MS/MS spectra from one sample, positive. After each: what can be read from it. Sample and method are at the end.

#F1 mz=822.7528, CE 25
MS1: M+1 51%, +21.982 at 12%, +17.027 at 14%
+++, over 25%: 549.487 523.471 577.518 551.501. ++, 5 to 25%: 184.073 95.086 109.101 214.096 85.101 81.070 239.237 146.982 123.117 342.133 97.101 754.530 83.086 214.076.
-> Level 3: TG 48:1 | C51H96O6 | [M+NH4]+. Elutes at 20.8 min.
Peak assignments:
577.518 C37H69O4+
549.487 C35H65O4+
523.471 C33H63O4+
239.237 C16H31O+
123.117 C9H15+
109.101 C8H13+
97.101 C7H13+
95.086 C7H11+
85.101 C6H13+
83.086 C6H11+
81.070 C6H9+

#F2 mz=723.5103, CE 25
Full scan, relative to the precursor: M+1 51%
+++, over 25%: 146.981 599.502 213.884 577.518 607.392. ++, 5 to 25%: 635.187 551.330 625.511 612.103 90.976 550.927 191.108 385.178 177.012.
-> Unknown. Elutes at 20.8 min.

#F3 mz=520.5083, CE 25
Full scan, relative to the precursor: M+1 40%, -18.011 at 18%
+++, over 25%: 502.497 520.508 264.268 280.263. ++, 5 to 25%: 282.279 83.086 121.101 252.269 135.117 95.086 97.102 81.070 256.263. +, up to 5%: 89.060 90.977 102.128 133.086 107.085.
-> Cer 18:1;O2/16:0, C34H67NO3, [M+H-H2O]+; ceramide by its class-specific fragments. Elutes at 20.8 min.
Peak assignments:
520.508 C34H66NO2+ (precursor)
502.497 C34H64NO+ (loss of H2O)
282.279 C18H36NO+
280.263 C18H34NO+
264.268 C18H34N+
256.263 C16H34NO+
252.269 C17H34N+
135.117 C10H15+
121.101 C9H13+
102.128 C6H16N+
97.102 C7H13+
95.086 C7H11+
83.086 C6H11+
81.070 C6H9+

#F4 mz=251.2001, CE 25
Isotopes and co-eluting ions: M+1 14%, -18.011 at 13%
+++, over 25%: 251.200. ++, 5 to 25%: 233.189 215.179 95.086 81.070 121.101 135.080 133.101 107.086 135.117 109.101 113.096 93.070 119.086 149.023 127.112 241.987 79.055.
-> The ion is C16H27O2+. Elutes at 20.8 min.
Peak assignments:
251.200 C16H27O2+ (precursor)
233.189 C16H25O+ (loss of H2O)
215.179 C16H23+ (loss of 2 H2O)
135.117 C10H15+
135.080 C9H11O+
133.101 C10H13+
127.112 C8H15O+
121.101 C9H13+
119.086 C9H11+
113.096 C7H13O+
109.101 C8H13+
107.086 C8H11+
95.086 C7H11+
93.070 C7H9+
81.070 C6H9+
79.055 C6H7+

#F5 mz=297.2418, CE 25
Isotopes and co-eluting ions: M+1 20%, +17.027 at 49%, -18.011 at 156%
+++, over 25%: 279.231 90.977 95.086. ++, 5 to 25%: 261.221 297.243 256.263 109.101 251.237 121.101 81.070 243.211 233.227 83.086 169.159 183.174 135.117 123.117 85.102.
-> The ion is C18H33O3+. Elutes at 20.8 min.
Peak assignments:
297.243 C18H33O3+ (precursor)
279.231 C18H31O2+ (loss of H2O)
261.221 C18H29O+ (loss of 2 H2O)
251.237 C17H31O+ (loss of CH2O2)
243.211 C18H27+ (loss of 3 H2O)
233.227 C17H29+ (loss of CH2O2 + H2O)
183.174 C12H23O+
169.159 C11H21O+
135.117 C10H15+
123.117 C9H15+
121.101 C9H13+
109.101 C8H13+
95.086 C7H11+
85.102 C6H13+
83.086 C6H11+
81.070 C6H9+

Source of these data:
Organism or sample type: Homo sapiens
Mass spectrometer: ABI Sciex 6600 TripleTOF
Material: Cultured cells
Genotype: circLARP2 knockout
Strain: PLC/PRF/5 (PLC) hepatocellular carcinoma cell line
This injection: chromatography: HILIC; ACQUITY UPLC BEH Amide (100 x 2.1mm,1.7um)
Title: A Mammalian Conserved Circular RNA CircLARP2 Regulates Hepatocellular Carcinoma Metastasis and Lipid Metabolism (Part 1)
